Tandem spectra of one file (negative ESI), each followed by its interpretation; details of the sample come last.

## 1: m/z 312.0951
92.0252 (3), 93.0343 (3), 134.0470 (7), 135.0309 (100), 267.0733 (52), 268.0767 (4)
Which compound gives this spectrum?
Best ion formula, uncertain: C11H14N5O6-. Estimated probability 0.84. It comes off at 3.9 min. Energy setting: 35.
Annotated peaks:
- 134.0470 = C5H4N5- (C6H10O6 lost)
- 135.0309 = C5H3N4O- (C6H11NO5 lost)
- 267.0733 = C10H11N4O5- (CH3NO lost)

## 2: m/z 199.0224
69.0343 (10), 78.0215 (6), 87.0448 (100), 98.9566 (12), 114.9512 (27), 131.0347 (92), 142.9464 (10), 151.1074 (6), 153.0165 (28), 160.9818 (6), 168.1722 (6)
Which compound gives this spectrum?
Ion formula C6H8NaO6-; adduct and structure open. This ion alone may not settle the call. Estimated probability 0.98. It comes off at 4.1 min. Energy setting: 35.
Annotated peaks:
- 69.0343 = C4H5O- (C2H3NaO5 lost)
- 87.0448 = C4H7O2- (C2HNaO4 lost)
- 131.0347 = C5H7O4- (CHNaO2 lost)
- 153.0165 = C5H6NaO4- (CH2O2 lost)

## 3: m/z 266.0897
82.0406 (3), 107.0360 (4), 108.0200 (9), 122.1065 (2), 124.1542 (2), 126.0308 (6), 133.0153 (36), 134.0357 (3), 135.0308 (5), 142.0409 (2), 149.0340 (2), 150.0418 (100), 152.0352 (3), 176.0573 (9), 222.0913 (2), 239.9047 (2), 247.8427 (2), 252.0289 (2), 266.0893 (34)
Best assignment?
[M-H]- of 2'-Deoxyguanosine (C10H13N5O4); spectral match. Nc1nc(=O)c2ncn(C3CC(O)C(CO)O3)c2[nH]1. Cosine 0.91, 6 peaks. It comes off at 4.1 min. Energy setting: 35.
Annotated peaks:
- 107.0360 = C4H3N4- (C6H9NO4 lost)
- 108.0200 = C4H2N3O- (C6H10N2O3 lost)
- 126.0308 = C4H4N3O2- (C6H8N2O2 lost)
- 150.0418 = C5H4N5O- (piece *n1cnc2c(=O)nc(N)[nH]c21)
- 176.0573 = C7H6N5O- (C3H6O3 lost)
- 266.0893 = C10H12N5O4- precursor

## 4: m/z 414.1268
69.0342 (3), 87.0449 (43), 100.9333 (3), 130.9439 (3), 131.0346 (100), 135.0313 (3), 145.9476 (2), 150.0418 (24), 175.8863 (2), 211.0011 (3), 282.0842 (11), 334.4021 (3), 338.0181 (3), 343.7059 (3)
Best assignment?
Best ion formula, uncertain: C15H20N5O9-. Estimated probability 0.61. It comes off at 4.0 min. Energy setting: 35.
Candidates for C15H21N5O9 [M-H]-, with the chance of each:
- Nc1nc2c(ncn2C2OC(CO)C(O)C2OC2OC(CO)C(O)C2O)c(=O)[nH]1, p=0.13
- Nc1nc2c(ncn2C2OC(CO)C(O)C2(O)C2OC(CO)C(O)C2O)c(=O)[nH]1, p=0.04
- O=c1[nH]c(NC2OC(CO)C(O)C2O)nc2c1ncn2C1(CO)CC(O)(CO)O1, p=0.03
- none of these, p=0.80
Annotated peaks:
- 87.0449 = C4H7O2-
- 131.0346 = C5H7O4-
- 150.0418 = C5H4N5O-
- 282.0842 = C10H12N5O5- (C5H8O4 lost)

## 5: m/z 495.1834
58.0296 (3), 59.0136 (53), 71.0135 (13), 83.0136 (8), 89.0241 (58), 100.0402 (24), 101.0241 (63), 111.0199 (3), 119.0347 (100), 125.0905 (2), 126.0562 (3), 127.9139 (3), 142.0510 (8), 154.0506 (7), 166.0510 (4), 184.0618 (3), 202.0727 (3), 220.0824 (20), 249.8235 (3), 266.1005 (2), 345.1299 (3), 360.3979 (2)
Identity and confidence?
Ion formula C19H31N2O13-; adduct and structure open. Estimated probability 0.94. It comes off at 3.9 min. Energy setting: 35.
Annotated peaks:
- 59.0136 = C2H3O2-
- 71.0135 = C3H3O2-
- 83.0136 = C4H3O2-
- 89.0241 = C3H5O3-
- 100.0402 = C4H6NO2-
- 101.0241 = C4H5O3-
- 119.0347 = C4H7O4-
- 142.0510 = C6H8NO3-
- 154.0506 = C7H8NO3-
- 220.0824 = C8H14NO6-

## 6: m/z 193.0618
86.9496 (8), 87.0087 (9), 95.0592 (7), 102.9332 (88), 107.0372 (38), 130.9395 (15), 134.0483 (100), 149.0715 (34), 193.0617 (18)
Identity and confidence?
C9H9N2O3-; most likely C9H10N2O3 as [M-H]-. No structure assigned. Estimated probability 0.91. It comes off at 4.2 min. Energy setting: 35.
Candidates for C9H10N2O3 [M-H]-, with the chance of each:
- Makaluvic acid a, CN1CCc2c[nH]c(C(=O)O)c2C1=O, p=0.12
- O=C(O)C1CCc2cncc(O)c2N1, p=0.03
- none of these, p=0.85
Annotated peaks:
- 87.0087 = C3H3O3- (C6H6N2 lost)
- 107.0372 = C6H5NO-•
- 134.0483 = C7H6N2O-•
- 149.0715 = C8H9N2O- (CO2 lost)
- 193.0617 = C9H9N2O3- precursor

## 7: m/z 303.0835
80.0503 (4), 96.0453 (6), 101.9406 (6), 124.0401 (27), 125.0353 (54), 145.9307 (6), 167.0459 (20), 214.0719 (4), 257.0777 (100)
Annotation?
[M+HCOO]-, C10H14N2O6, Cc1cn(C2OC(CO)C(O)C2O)c(=O)[nH]c1=O, 5-Methyluridine [level 2]. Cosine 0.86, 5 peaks. It comes off at 4.2 min. Energy setting: 35.
Annotated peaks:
- 124.0401 = C6H6NO2- (C5H9NO6 lost)
- 125.0353 = C5H5N2O2- (piece *n1cc(C)c(=O)[nH]c1=O)
- 167.0459 = C7H7N2O3- (C4H8O5 lost)
- 214.0719 = C9H12NO5- (C2H3NO3 lost)
- 257.0777 = C10H13N2O6- (CH2O2 lost)

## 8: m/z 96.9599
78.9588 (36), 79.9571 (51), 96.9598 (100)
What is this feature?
No annotation. It comes off at 3.9 min. Energy setting: 35.

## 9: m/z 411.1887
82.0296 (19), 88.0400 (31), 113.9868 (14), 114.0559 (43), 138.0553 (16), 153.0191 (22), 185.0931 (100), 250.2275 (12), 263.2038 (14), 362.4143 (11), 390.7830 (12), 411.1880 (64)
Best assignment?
C18H27N4O7-; most likely C18H28N4O7 as [M-H]-. No structure assigned. Estimated probability 0.95. It comes off at 4.2 min. Energy setting: 35.
Candidates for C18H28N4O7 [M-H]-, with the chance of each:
- CC(NC(=O)C1CCCN1C(=O)C1CCCN1C(=O)C(N)CCC(=O)O)C(=O)O (in silico), p=0.10
- CC(NC(=O)C1CCCN1C(=O)C(CCC(=O)O)NC(=O)C1CCCN1)C(=O)O (in silico), p=0.08
- none of these, p=0.82
Annotated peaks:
- 82.0296 = C4H4NO-
- 88.0400 = C3H6NO2-
- 114.0559 = C5H8NO2-
- 138.0553 = C7H8NO2-
- 153.0191 = C7H5O4-
- 185.0931 = C8H13N2O3-
- 411.1880 = C18H27N4O7- precursor

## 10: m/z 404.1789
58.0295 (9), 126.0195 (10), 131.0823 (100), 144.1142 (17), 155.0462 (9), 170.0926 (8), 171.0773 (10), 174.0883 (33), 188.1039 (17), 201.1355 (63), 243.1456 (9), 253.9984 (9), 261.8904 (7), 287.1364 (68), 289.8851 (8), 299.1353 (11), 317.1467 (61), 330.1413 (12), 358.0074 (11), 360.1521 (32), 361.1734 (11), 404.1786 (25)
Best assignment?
Ion formula C15H26N5O8-; adduct and structure open. Estimated probability 1.00. It comes off at 3.4 min. Energy setting: 35.
Annotated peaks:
- 58.0295 = C2H4NO-
- 126.0195 = C5H4NO3-
- 131.0823 = C5H11N2O2-
- 144.1142 = C6H14N3O-
- 155.0462 = C6H7N2O3-
- 170.0926 = C7H12N3O2-
- 171.0773 = C7H11N2O3-
- 174.0883 = C6H12N3O3-
- 188.1039 = C7H14N3O3-
- 201.1355 = C8H17N4O2-
- 243.1456 = C10H19N4O3- (C5H7NO5 lost)
- 287.1364 = C11H19N4O5- (C4H7NO3 lost)
- 299.1353 = C12H19N4O5- (C3H7NO3 lost)
- 317.1467 = C12H21N4O6- (C3H5NO2 lost)
- 330.1413 = C12H20N5O6- (C3H6O2 lost)
- 360.1521 = C13H22N5O7- (C2H4O lost)
- 404.1786 = C15H26N5O8- precursor

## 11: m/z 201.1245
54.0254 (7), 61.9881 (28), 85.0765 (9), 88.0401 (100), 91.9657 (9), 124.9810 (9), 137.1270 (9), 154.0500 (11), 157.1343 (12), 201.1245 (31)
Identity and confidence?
Ion formula C9H17N2O3-; adduct and structure open. Estimated probability 0.94. It comes off at 3.9 min. Energy setting: 35.
Annotated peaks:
- 85.0765 = C4H9N2- (C5H8O3 lost)
- 88.0401 = C3H6NO2- (C6H11NO lost)
- 157.1343 = C8H17N2O- (CO2 lost)
- 201.1245 = C9H17N2O3- precursor

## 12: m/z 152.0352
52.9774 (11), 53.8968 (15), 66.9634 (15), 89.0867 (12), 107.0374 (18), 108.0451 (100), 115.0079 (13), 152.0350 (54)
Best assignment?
C7H6NO3-; most likely C7H7NO3 as [M-H]-. No structure assigned. Estimated probability 0.99. It comes off at 3.4 min. Energy setting: 35.
Candidates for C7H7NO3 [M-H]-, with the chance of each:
- 5-Aminosalicylic acid, Nc1ccc(O)c(C(=O)O)c1, p=0.30
- none of these, p=0.70
Annotated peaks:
- 107.0374 = C6H5NO-•
- 108.0451 = C6H6NO- (CO2 lost)
- 152.0350 = C7H6NO3- precursor

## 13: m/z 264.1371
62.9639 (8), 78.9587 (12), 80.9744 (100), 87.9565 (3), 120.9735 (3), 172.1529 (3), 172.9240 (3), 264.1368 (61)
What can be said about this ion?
C11H23NO4P-; most likely C11H24NO4P as [M-H]-. No structure assigned. Estimated probability 0.99. It comes off at 3.3 min. Energy setting: 35.
Candidates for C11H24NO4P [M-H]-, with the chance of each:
- CCCCCCCCCCNC(=O)P(=O)(O)O (in silico), p=0.14
- none of these, p=0.86
Annotated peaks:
- 78.9587 = O3P- (C11H23NO lost)
- 80.9744 = H2O3P- (C11H21NO lost)
- 264.1368 = C11H23NO4P- precursor

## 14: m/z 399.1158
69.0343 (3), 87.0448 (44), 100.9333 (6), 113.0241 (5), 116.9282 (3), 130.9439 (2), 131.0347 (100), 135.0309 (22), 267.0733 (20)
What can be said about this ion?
Ion C15H19N4O9-; neutral C15H20N4O9, RDBE 8; structure open. It comes off at 4.0 min. Energy setting: 35.
Annotated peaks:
- 87.0448 = C4H7O2-
- 113.0241 = C5H5O3-
- 131.0347 = C5H7O4-
- 135.0309 = C5H3N4O-
- 267.0733 = C10H11N4O5- (C5H8O4 lost)

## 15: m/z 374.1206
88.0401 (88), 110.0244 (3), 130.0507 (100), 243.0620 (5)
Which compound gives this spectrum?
C14H20N3O9- fits the precursor and fragments; [M-H]- of C14H21N3O9. Structure not assigned. It comes off at 2.5 min. Energy setting: 35.
Annotated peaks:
- 88.0401 = C3H6NO2-
- 130.0507 = C5H8NO3-
- 243.0620 = C9H11N2O6- (C5H9NO3 lost)

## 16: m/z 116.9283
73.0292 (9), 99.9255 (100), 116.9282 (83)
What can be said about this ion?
No confident match or formula. It comes off at 4.0 min. Energy setting: 35.

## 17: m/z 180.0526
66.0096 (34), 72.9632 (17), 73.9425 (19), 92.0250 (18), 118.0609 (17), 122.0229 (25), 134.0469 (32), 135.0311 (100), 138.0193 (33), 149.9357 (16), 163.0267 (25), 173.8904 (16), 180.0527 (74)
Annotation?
Ion formula C6H6N5O2-; adduct and structure open. Estimated probability 0.92. It comes off at 4.2 min. Energy setting: 35.
Annotated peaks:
- 92.0250 = C4H2N3- (C2H4N2O2 lost)
- 122.0229 = C4H2N4O-•
- 134.0469 = C5H4N5- (CH2O2 lost)
- 135.0311 = C5H3N4O- (CH3NO lost)
- 180.0527 = C6H6N5O2- precursor

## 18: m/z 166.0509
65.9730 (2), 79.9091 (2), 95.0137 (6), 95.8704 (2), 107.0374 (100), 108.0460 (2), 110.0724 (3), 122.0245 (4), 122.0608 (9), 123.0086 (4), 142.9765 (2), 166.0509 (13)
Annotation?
Ion formula C8H8NO3-; adduct and structure open. Estimated probability 1.00. It comes off at 3.2 min. Energy setting: 35.
Annotated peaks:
- 95.0137 = C5H3O2- (C3H5NO lost)
- 107.0374 = C6H5NO-•
- 122.0608 = C7H8NO- (CO2 lost)
- 166.0509 = C8H8NO3- precursor

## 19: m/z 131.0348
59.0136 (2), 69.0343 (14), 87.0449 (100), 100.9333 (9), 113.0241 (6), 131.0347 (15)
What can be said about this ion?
Ion formula C5H7O4-; adduct and structure open. Estimated probability 1.00. It comes off at 4.0 min. Energy setting: 35.
Annotated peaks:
- 69.0343 = C4H5O- (CH2O3 lost)
- 87.0449 = C4H7O2- (CO2 lost)
- 113.0241 = C5H5O3- (H2O lost)
- 131.0347 = C5H7O4- precursor

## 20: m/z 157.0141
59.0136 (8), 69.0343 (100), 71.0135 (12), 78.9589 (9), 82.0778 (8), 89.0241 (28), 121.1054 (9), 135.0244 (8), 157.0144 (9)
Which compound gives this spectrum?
Best ion formula, uncertain: C6H5O5-. Estimated probability 0.73. It comes off at 2.5 min. Energy setting: 35.
Annotated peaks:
- 59.0136 = C2H3O2- (C4H2O3 lost)
- 69.0343 = C4H5O- (C2O4 lost)
- 71.0135 = C3H3O2- (C3H2O3 lost)
- 157.0144 = C6H5O5- precursor

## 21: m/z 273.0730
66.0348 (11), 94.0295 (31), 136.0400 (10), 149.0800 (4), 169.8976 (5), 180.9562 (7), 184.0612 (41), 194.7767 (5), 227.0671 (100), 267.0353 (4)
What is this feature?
Ion formula C10H13N2O7-; adduct and structure open. Estimated probability 1.00. It comes off at 3.6 min. Energy setting: 35.
Annotated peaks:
- 66.0348 = C4H4N-
- 94.0295 = C5H4NO- (C5H9NO6 lost)
- 136.0400 = C7H6NO2- (C3H7NO5 lost)
- 184.0612 = C8H10NO4- (C2H3NO3 lost)
- 227.0671 = C9H11N2O5- (CH2O2 lost)

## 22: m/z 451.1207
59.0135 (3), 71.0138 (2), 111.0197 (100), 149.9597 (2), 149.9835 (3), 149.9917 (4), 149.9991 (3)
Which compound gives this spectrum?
C16H23N2O13-; most likely C15H22N2O11 as [M+HCOO]-. No structure assigned. Estimated probability 0.97. It comes off at 3.8 min. Energy setting: 35.
Annotated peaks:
- 111.0197 = C4H3N2O2-

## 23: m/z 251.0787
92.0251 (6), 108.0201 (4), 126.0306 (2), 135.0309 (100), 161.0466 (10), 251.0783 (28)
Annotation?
[M-H]- of Deoxyinosine (C10H12N4O4); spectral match. c12nc[nH]c(=O)c1ncn2C1CC(O)C(CO)O1 Stereochemistry is not determined. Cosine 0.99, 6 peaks. It comes off at 4.1 min. Energy setting: 35.
Annotated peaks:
- 92.0251 = C4H2N3- (C6H9NO4 lost)
- 108.0201 = C4H2N3O- (C6H9NO3 lost)
- 126.0306 = C4H4N3O2- (C6H7NO2 lost)
- 135.0309 = C5H3N4O- (piece *n1cnc2c(=O)[nH]cnc21)
- 161.0466 = C7H5N4O- (C3H6O3 lost)
- 251.0783 = C10H11N4O4- precursor

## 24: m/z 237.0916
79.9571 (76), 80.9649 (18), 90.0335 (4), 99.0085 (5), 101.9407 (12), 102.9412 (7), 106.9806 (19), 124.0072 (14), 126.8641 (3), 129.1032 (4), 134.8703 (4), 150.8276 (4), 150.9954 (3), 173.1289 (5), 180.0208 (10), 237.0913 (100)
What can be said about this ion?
C8H17N2O4S-; most likely C8H18N2O4S as [M-H]-. No structure assigned. Class: Carboxylic acids and derivatives. Estimated probability 0.96. It comes off at 3.8 min. Energy setting: 35.
Annotated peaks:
- 80.9649 = HO3S- (C8H16N2O lost)
- 99.0085 = C4H3O3- (C4H14N2OS lost)
- 106.9806 = C2H3O3S- (C6H14N2O lost)
- 124.0072 = C2H6NO3S- (C6H11NO lost)
- 129.1032 = C6H13N2O- (C2H4O3S lost)
- 173.1289 = C8H17N2O2- (O2S lost)
- 237.0913 = C8H17N2O4S- precursor

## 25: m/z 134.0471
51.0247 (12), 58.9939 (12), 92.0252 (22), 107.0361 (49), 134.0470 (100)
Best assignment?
Ion formula C5H4N5-; adduct and structure open. May be an in-source fragment. Estimated probability 0.98. It comes off at 3.8 min. Energy setting: 35.
Annotated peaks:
- 92.0252 = C4H2N3- (CH2N2 lost)
- 107.0361 = C4H3N4- (HCN lost)
- 134.0470 = C5H4N5- precursor

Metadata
Organism or sample type: Homo sapiens
Acquired on: Thermo Fusion Tribrid Orbitrap
Treatment: after FMT-AID
Material: colon biopsy
Clinical group: ulcerative colitis
This injection: chromatography: Reversed phase; ACQUITY UPLC CSH C18 (100 x 1 mm, 1.7 um); sample source: Biopsy; factor: Post-FMT
Project: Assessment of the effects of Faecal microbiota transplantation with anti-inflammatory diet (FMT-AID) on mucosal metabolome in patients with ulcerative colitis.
